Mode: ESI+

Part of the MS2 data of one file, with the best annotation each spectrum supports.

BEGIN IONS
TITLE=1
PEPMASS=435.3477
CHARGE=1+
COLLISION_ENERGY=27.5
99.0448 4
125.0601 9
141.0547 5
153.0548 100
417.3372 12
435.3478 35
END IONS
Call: Ion formula C27H47O4+; adduct and structure open.
Peaks:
435.3478 C27H47O4+ (precursor)
417.3372 C27H45O3+ loss of H2O
153.0548 C8H9O3+
141.0547 C7H9O3+
125.0601 C7H9O2+

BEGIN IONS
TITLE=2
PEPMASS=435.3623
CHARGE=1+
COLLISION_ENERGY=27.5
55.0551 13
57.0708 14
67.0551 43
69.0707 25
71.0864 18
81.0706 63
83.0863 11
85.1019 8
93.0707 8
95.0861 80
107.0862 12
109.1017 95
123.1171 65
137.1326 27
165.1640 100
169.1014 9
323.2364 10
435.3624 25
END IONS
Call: Ion formula C31H47O+; adduct and structure open. Likely class: Steroids and steroid derivatives.
Peaks:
435.3624 C31H47O+ (precursor)
323.2364 C23H31O+
169.1014 C13H13+
165.1640 C12H21+
137.1326 C10H17+
123.1171 C9H15+
109.1017 C8H13+
107.0862 C8H11+
95.0861 C7H11+
93.0707 C7H9+
85.1019 C6H13+
83.0863 C6H11+
81.0706 C6H9+
71.0864 C5H11+
69.0707 C5H9+
67.0551 C5H7+
57.0708 C4H9+
55.0551 C4H7+

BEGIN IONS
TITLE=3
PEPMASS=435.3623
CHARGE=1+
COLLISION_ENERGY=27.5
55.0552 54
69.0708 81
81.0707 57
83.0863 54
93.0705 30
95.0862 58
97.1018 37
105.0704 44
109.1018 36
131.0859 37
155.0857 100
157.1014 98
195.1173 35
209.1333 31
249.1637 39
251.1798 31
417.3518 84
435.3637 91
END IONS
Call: Tentative composition C31H47O+.
Peaks:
435.3637 C31H47O+ (precursor)
417.3518 C31H45+ loss of H2O
251.1798 C19H23+
249.1637 C19H21+
209.1333 C16H17+
195.1173 C15H15+
157.1014 C12H13+
155.0857 C12H11+
131.0859 C10H11+
109.1018 C8H13+
105.0704 C8H9+
97.1018 C7H13+
95.0862 C7H11+
93.0705 C7H9+
83.0863 C6H11+
81.0707 C6H9+
69.0708 C5H9+
55.0552 C4H7+

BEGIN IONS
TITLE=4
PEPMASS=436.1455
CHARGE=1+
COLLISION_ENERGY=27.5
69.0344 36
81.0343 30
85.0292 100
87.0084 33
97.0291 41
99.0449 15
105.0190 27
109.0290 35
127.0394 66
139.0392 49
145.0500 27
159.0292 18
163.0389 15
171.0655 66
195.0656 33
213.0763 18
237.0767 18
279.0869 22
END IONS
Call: Ion formula C17H26NO12+; adduct and structure open. Likely class: Organooxygen compounds.
Peaks:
279.0869 C14H15O6+
237.0767 C12H13O5+
213.0763 C10H13O5+
195.0656 C10H11O4+
171.0655 C8H11O4+
163.0389 C9H7O3+
159.0292 C6H7O5+
145.0500 C6H9O4+
139.0392 C7H7O3+
127.0394 C6H7O3+
109.0290 C6H5O2+
105.0190 C3H5O4+
99.0449 C5H7O2+
97.0291 C5H5O2+
87.0084 C3H3O3+
85.0292 C4H5O2+
81.0343 C5H5O+
69.0344 C4H5O+

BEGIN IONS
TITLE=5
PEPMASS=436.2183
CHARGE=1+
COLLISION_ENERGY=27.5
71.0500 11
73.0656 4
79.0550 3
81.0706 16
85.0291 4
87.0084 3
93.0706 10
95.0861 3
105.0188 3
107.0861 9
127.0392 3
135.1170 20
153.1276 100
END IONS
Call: C19H34NO10+; most likely C19H30O10 as [M+NH4]+. No structure assigned.
Peaks:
153.1276 C10H17O+
135.1170 C10H15+
107.0861 C8H11+
93.0706 C7H9+
85.0291 C4H5O2+
81.0706 C6H9+
71.0500 C4H7O+
